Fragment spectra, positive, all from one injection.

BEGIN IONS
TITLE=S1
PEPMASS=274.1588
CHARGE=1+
131.0856 100 C10H11+
144.0808 58 C10H10N+
274.1590 39 C20H20N+ (precursor)
END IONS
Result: Likely formula C20H19N ([M+H]+, ion C20H20N+). (p = 0.95). Eluted at 432 s.

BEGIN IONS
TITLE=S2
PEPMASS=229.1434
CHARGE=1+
81.0705 29 C6H9+
91.0548 14 C7H7+
95.0860 8 C7H11+
105.0703 22 C8H9+
107.0860 10 C8H11+
119.0858 20 C9H11+
121.1015 14 C9H13+
123.1170 21 C9H15+
133.1014 10 C10H13+
147.1169 100 C11H15+
157.1013 23 C12H13+
165.1274 45 C11H17O+
171.0803 9
173.0716 10
175.1120 24 C12H15O+
193.1226 10 C12H17O2+
211.1331 10
229.1431 81 C12H21O4+ (precursor)
END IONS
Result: [M+H]+ of C12H20O4. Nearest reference: FA 12:2;O2; the fit is partial. The places of the oxygens and of any double bond are not determined. Class: fatty acid. Eluted at 420 s.

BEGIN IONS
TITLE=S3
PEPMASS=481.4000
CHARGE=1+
81.0706 5 C6H9+
84.0814 6 C5H10N+ tetrahydropyridinium (piperidine type)
123.1170 9 C9H15+
140.1435 47 C9H18N+ (piece *C1CC(C)(C)NC(C)(C)C1)
342.2642 11 C19H36NO4+ (piece *OC(=O)CCCCCCCCC(=O)OC1CC(C)(C)NC(C)(C)C1)
481.4003 100 C28H53N2O4+ (precursor)
END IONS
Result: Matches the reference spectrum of Bis(2,2,6,6-tetramethyl-4-piperidyl)sebacate. Formula C28H52N2O4, ion [M+H]+, structure CC1(C)CC(OC(=O)CCCCCCCCC(=O)OC2CC(C)(C)NC(C)(C)C2)CC(C)(C)N1. Isomers are not excluded. Compound class: Lipids and lipid-like molecules > Fatty Acyls. Eluted at 381 s.

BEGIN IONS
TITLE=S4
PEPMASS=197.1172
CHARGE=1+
81.0705 23 C6H9+
91.0548 48 C7H7+
93.0704 17 C7H9+
95.0496 12 C6H7O+
95.0859 14 C7H11+
105.0703 35 C8H9+
107.0859 31 C8H11+
109.0652 15 C7H9O+
109.1015 55 C8H13+
119.0858 22 C9H11+
123.0807 13 C8H11O+
123.1170 14 C9H15+
133.1013 100 C10H13+
137.0961 26 C9H13O+
151.1118 44 C10H15O+
161.0961 27 C11H13O+
179.1067 37 C11H15O2+
197.1172 25 C11H17O3+ (precursor)
END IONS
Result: Composition C11H17O3+; not identified further. (p = 1.00). Eluted at 379 s.
Chance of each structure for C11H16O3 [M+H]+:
Loliolide, CC1(C)CC(O)CC2(C)OC(=O)C=C12 27%
1-oxacyclododec-9-ene-2,12-dione, O=C1CC=CCCCCCCC(=O)O1 4%
none of these 69%

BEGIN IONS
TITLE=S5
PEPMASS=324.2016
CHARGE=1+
101.0601 18 C5H9O2+
103.0758 100 C5H11O2+
129.0548 19 C6H9O3+
161.1172 11 C8H17O3+
187.0965 40
END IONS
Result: Likely formula C14H26O7 ([M+NH4]+, ion C14H30NO7+). (p = 0.97). Eluted at 408 s.

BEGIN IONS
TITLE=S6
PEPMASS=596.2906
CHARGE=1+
83.0498 5 C5H7O+
101.0602 5 C5H9O2+
111.0444 20 C6H7O2+
129.0549 7 C6H9O3+
155.0703 78 C8H11O3+
173.0809 100 C8H13O4+
199.0966 5 C10H15O4+
217.1071 90 C10H17O5+
261.1339 4 C12H21O6+
345.1533 12
389.1811 20 C18H29O9+
433.2064 31
561.2557 11 C26H41O13+
END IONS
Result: Likely formula C26H42O14 ([M+NH4]+, ion C26H46NO14+). Class: Carboxylic acids and derivatives. (p = 0.92). Eluted at 439 s.
Chance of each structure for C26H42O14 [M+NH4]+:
O=C(O)CCCCC(=O)OCCOCCOC(=O)CCCCC(=O)OCCOCCOC(=O)CCCCC(=O)O (in silico) 19%
none of these 81%

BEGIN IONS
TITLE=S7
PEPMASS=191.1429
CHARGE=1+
105.0703 15 C8H9+
107.0858 8 C8H11+
117.0548 8
119.0857 8 C9H11+
121.1014 7 C9H13+
123.0806 12 C8H11O+
131.0855 13 C10H11+
133.1012 25 C10H13+
135.0805 13 C9H11O+
135.1169 14 C10H15+
145.1012 16 C11H13+
149.0961 27 C10H13O+
151.1117 9 C10H15O+
163.1117 27 C11H15O+
173.0959 15
173.1327 8 C13H17+
175.1119 11 C12H15O+
191.1431 100 C13H19O+ (precursor)
END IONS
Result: Composition C13H19O+; not identified further. (p = 1.00). Eluted at 429 s.

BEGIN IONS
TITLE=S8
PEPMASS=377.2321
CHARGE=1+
133.1015 20 C10H13+
135.0806 19 C9H11O+
159.1170 19 C12H15+
169.1018 18 C13H13+
171.1176 18 C13H15+
173.1330 27 C13H17+
185.1323 20 C14H17+
197.1326 87 C15H17+
201.1272 22 C14H17O+
213.1277 38 C15H17O+
215.1431 61 C15H19O+
229.1588 21 C16H21O+
239.1797 46 C18H23+
257.1542 40 C17H21O2+
257.1898 100 C18H25O+
281.1899 22 C20H25O+
299.2001 58
377.2329 62 C22H33O5+ (precursor)
END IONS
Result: Likely formula C22H32O5 ([M+H]+, ion C22H33O5+). (p = 0.93). Eluted at 404 s.

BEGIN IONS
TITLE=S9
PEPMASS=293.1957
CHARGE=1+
101.0602 100 C5H9O2+
END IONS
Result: Likely formula C14H28O6 ([M+H]+, ion C14H29O6+). (p = 0.97). Eluted at 388 s.
Chance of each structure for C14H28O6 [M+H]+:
CCC(=O)OCCOCCOCCOCCOC(C)C (in silico) 5%
CC(=O)OCC(C)OCC(C)OCC(C)OCC(C)O (in silico) 4%
CC(=O)OC(C)COC(C)COC(C)COC(C)CO (in silico) 3%
none of these 88%

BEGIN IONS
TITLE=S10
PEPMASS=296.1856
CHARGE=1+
79.0549 16 C6H7+
81.0705 100 C6H9+
100.0396 8 C4H6NO2+
107.0859 57 C8H11+
109.0651 51 C7H9O+
109.1017 13 C8H13+
111.0446 8 C6H7O2+
124.1123 8 C8H14N+
125.0962 11 C8H13O+
135.0804 7 C9H11O+
152.1068 12 C9H14NO+
153.0910 17 C9H13O2+
170.1176 49 C9H16NO2+
188.1282 16 C9H18NO3+
261.1487 4 C16H21O3+
278.1774 5
279.1598 6 C16H23O4+
296.1892 14 C16H26NO4+ (precursor)
END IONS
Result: Composition C16H26NO4+; not identified further. (p = 1.00). Eluted at 391 s.

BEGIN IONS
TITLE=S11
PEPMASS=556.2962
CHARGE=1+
83.0498 6 C5H7O+
111.0444 17 C6H7O2+
129.0549 7 C6H9O3+
155.0704 100 C8H11O3+
173.0810 49 C8H13O4+
199.0965 8 C10H15O4+
217.1072 90 C10H17O5+
261.1333 26 C12H21O6+
389.1810 9
433.2071 51
477.2347 7 C22H37O11+
END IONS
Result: Likely formula C24H42O13 ([M+NH4]+, ion C24H46NO13+). Class: Carboxylic acids and derivatives. (p = 0.97). Eluted at 380 s.
Chance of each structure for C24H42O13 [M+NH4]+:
O=C(CCCCC(=O)OCCOCCOC(=O)CCCCC(=O)OCCOCCO)OCCOCCO (in silico) 18%
none of these 82%

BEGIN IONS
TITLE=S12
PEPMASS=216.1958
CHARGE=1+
81.0705 33 C6H9+
83.0861 48 C6H11+
93.0704 20 C7H9+
95.0860 23 C7H11+
97.0653 17 C6H9O+
97.1017 39 C7H13+
100.0762 9 C5H10NO+
107.0859 35 C8H11+
109.1015 12 C8H13+
111.0808 17 C7H11O+
121.1014 28 C9H13+
123.1171 9 C9H15+
125.0963 17
135.1169 11 C10H15+
139.1118 9 C9H15O+
163.1481 100 C12H19+
181.1587 44 C12H21O+
198.1853 21 C12H24NO+
END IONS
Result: Composition C12H26NO2+; not identified further. (p = 1.00). Eluted at 413 s.

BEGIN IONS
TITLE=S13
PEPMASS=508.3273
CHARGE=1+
81.0702 3 C6H9+
93.0703 4 C7H9+
110.0968 62 C7H12N+
416.3155 5
434.3270 9 C26H44NO4+
472.3063 15 C28H42NO5+
490.3163 56 C28H44NO6+
508.3273 100 C28H46NO7+ (precursor)
END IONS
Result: Composition C28H46NO7+; not identified further. (p = 1.00). Eluted at 386 s.

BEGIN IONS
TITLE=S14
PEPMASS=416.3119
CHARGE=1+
102.0918 6 C5H12NO+
114.0916 13 C6H12NO+
128.1435 100 C8H18N+
142.0863 4 C7H12NO2+
148.0968 25 C6H14NO3+
271.1651 10
416.3151 6 C21H42N3O5+ (precursor)
END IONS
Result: Ion C21H42N3O5+; neutral C21H41N3O5, RDBE 3; structure open. Eluted at 419 s.

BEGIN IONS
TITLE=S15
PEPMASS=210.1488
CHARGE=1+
81.0341 10 C5H5O+
81.0706 24 C6H9+
93.0703 8 C7H9+
95.0495 7 C6H7O+
100.0764 8 C5H10NO+
105.0703 11 C8H9+
107.0857 8 C8H11+
119.0855 6 C9H11+
121.1014 13 C9H13+
123.1172 11 C9H15+
136.0757 9 C8H10NO+
147.1170 26 C11H15+
150.0914 39 C9H12NO+
165.1279 11 C11H17O+
182.1540 12 C11H20NO+
192.1382 76 C12H18NO+
193.1224 6 C12H17O2+
210.1486 100 C12H20NO2+ (precursor)
END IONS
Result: Likely formula C12H19NO2 ([M+H]+, ion C12H20NO2+). (p = 0.92). Eluted at 384 s.

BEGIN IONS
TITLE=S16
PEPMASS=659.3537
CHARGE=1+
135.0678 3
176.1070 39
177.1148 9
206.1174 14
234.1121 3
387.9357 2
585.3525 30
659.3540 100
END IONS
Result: Unassigned. Eluted at 373 s.

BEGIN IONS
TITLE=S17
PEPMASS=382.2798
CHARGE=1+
87.0812 4 C5H11O+
97.0653 22 C6H9O+
115.0757 100 C6H11O2+
117.0913 18 C6H13O2+
173.1172 6 C9H17O3+
175.1330 5 C9H19O3+
329.1744 5
347.1488 4
347.1865 9
350.1945 10
365.1965 4
END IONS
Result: Likely formula C18H36O7 ([M+NH4]+, ion C18H40NO7+). Class: Organooxygen compounds. (p = 0.94). Eluted at 403 s.
Chance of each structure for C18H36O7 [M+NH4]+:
CC(O)COC(C)COC(C)COC(C)COC(C)COCC1CO1 (in silico) 7%
CC(O)COC(C)COCC(C)OCC(C)OCC1COC(C)(C)O1 4%
CC(=O)COCC(C)OCC(C)OCC(C)OCC(C)OCC(C)O (in silico) 3%
none of these 86%

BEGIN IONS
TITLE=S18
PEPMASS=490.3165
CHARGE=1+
81.0704 5 C6H9+
93.0703 5 C7H9+
110.0968 99 C7H12N+
121.1016 5 C9H13+
416.3145 9
472.3059 39 C28H42NO5+
490.3170 100 C28H44NO6+ (precursor)
END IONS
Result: Composition C28H44NO6+; not identified further. (p = 1.00). Eluted at 434 s.

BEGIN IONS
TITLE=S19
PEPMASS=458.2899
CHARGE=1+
82.0658 11 C5H8N+
84.0813 6 C5H10N+
89.0601 7
91.0547 5 C7H7+
93.0702 7 C7H9+
94.0655 6 C6H8N+
100.0761 47 C5H10NO+
105.0703 11 C8H9+
107.0859 6 C8H11+
115.0755 6 C6H11O2+
119.0861 7 C9H11+
145.1014 6 C11H13+
150.0916 32 C9H12NO+
161.0960 5 C11H13O+
168.1020 8 C9H14NO2+
178.1594 12 C12H20N+
440.2808 19 C27H38NO4+
458.2903 100 C27H40NO5+ (precursor)
END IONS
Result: Composition C27H40NO5+; not identified further. (p = 1.00). Eluted at 415 s.

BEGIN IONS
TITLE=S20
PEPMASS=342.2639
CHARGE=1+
81.0705 11 C6H9+
84.0813 7 C5H10N+
88.0762 22 C4H10NO+
95.0863 5 C7H11+
109.1020 6 C8H13+
123.1171 28 C9H15+
125.0968 4 C8H13O+
134.0819 7 C5H12NO3+
140.1436 17 C9H18N+
149.0965 4 C10H13O+
154.1227 55 C9H16NO+
172.1333 12 C9H18NO2+
279.1605 4
289.1483 4
306.2085 4
307.1553 4
325.1669 4
342.2663 100 C19H36NO4+ (precursor)
END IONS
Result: Composition C19H36NO4+; not identified further. (p = 0.99). Eluted at 391 s.

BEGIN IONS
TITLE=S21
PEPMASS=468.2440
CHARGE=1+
83.0497 6 C5H7O+
101.0600 5 C5H9O2+
111.0444 24 C6H7O2+
129.0548 8 C6H9O3+
155.0703 77 C8H11O3+
173.0809 81 C8H13O4+
199.0966 6 C10H15O4+
217.1071 100 C10H17O5+
261.1333 13 C12H21O6+
345.1546 5
389.1805 9 C18H29O9+
433.2070 35 C20H33O10+
END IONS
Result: Likely formula C20H34O11 ([M+NH4]+, ion C20H38NO11+). Class: Carboxylic acids and derivatives. (p = 0.97). Eluted at 366 s.
Chance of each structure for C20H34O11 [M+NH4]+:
O=C(O)CCCCC(=O)OCCOCCOCCOCCOC(=O)CCCCC(=O)O 7%
O=C(CCCCC(=O)OCCOCCOC(=O)CCCCC(=O)OCCO)OCCO (in silico) 5%
none of these 88%

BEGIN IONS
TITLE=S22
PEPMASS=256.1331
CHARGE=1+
91.0548 29 C7H7+ benzyl/tropylium
95.0497 5 C6H7O+
105.0339 100 C7H5O+ benzoyl
117.0702 55 C9H9+
134.0965 23 C9H12N+
238.1227 15 C16H16NO+
239.1066 4 C16H15O2+
256.1335 17 C16H18NO2+ (precursor)
END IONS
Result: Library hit: N-Benzoyl-L-phenylalaninol; C16H17NO2; [M+H]+; O=C(NC(CO)Cc1ccccc1)c1ccccc1. (Benzenoids > Benzene and substituted derivatives). Eluted at 419 s.

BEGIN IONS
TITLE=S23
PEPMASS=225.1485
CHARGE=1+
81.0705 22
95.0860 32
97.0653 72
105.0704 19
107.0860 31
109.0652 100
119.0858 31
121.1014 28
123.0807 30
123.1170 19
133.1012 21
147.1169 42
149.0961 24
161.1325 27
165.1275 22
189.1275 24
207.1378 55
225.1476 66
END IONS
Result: No confident match or formula. Eluted at 399 s.

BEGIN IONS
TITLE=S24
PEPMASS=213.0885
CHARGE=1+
81.0705 40 C6H9+
93.0704 49 C7H9+
95.0860 31 C7H11+
107.0859 55 C8H11+
109.1015 47 C8H13+
111.0808 54 C7H11O+
119.0857 34 C9H11+
121.1014 70 C9H13+
131.1068 33
135.1169 51
137.0962 100 C9H13O+
139.0754 38 C8H11O2+
149.1326 56
150.1361 46
153.0911 33 C9H13O2+
177.1275 55
195.1382 66
213.0910 45 C12H14NaO2+ (precursor)
END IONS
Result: Composition C12H14NaO2+; not identified further. Another ion of the same compound would help confirm this. (p = 0.92). Eluted at 414 s.

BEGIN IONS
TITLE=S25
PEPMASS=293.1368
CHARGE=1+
101.0601 100 C5H9O2+
275.1643 4
293.1365 40 C16H21O5+ (precursor)
END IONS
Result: Composition C16H21O5+; not identified further. (p = 0.98). Eluted at 397 s.

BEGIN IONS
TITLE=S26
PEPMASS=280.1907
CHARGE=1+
79.0549 11 C6H7+
81.0705 68 C6H9+
109.0652 29 C7H9O+
109.1015 5 C8H13+
112.0761 5 C6H10NO+
126.0916 5 C7H12NO+
154.1227 27 C9H16NO+
172.1332 18 C9H18NO2+
234.1850 4
280.1907 100 C16H26NO3+ (precursor)
END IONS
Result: Composition C16H26NO3+; not identified further. (p = 0.99). Eluted at 372 s.

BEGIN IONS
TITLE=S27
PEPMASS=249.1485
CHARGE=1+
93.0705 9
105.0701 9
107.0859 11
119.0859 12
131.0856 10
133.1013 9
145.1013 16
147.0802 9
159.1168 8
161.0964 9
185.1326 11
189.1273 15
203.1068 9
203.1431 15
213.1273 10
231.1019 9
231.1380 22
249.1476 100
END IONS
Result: Unknown. Eluted at 410 s.

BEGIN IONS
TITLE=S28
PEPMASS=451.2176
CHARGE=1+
83.0497 9 C5H7O+
89.0604 10 C4H9O2+
101.0601 6 C5H9O2+
111.0445 32 C6H7O2+
127.0755 6 C7H11O2+
129.0549 16 C6H9O3+
133.0863 5 C6H13O3+
155.0703 99 C8H11O3+
173.0810 93 C8H13O4+
199.0968 6 C10H15O4+
217.1072 100 C10H17O5+
261.1326 12
389.1827 9 C18H29O9+
433.2079 26 C20H33O10+
END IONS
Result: Likely formula C20H34O11 ([M+H]+, ion C20H35O11+). Class: Carboxylic acids and derivatives. (p = 0.99). Eluted at 368 s.
Chance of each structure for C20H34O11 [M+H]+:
O=C(O)CCCCC(=O)OCCOCCOC(=O)CCCCC(=O)OCCOCCO (in silico) 8%
O=C(CCCCC(=O)OCCOCCOC(=O)CCCCC(=O)OCCO)OCCO (in silico) 6%
none of these 86%

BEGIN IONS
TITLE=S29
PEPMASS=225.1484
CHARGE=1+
81.0705 11 C6H9+
95.0860 14 C7H11+
105.0703 14 C8H9+
107.0860 19 C8H11+
109.0653 11 C7H9O+
109.1016 15 C8H13+
119.0859 14 C9H11+
121.1015 100 C9H13+
123.0807 11 C8H11O+
125.0963 13 C8H13O+
147.1168 11 C11H15+
149.0962 14 C10H13O+
161.1325 27 C12H17+
168.9811 11
179.1431 18 C12H19O+
197.1535 19 C12H21O2+
207.1382 41 C13H19O2+
225.1476 46 C13H21O3+ (precursor)
END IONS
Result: Likely formula C13H20O3 ([M+H]+, ion C13H21O3+). (p = 0.90). Eluted at 418 s.

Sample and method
Source given for the study: environmental samples
Mass spectrometer: Q Exactive
Preparation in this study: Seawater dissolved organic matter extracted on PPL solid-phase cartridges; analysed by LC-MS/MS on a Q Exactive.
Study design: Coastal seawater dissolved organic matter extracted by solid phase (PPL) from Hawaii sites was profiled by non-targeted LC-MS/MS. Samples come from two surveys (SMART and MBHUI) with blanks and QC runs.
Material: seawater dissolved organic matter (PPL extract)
Setting: coastal survey (MBHUI)
Extract: PPL solid phase extraction
Study: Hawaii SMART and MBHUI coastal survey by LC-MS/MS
Keywords: DOM, Hawaii, Non-targeted LC-MS/MS
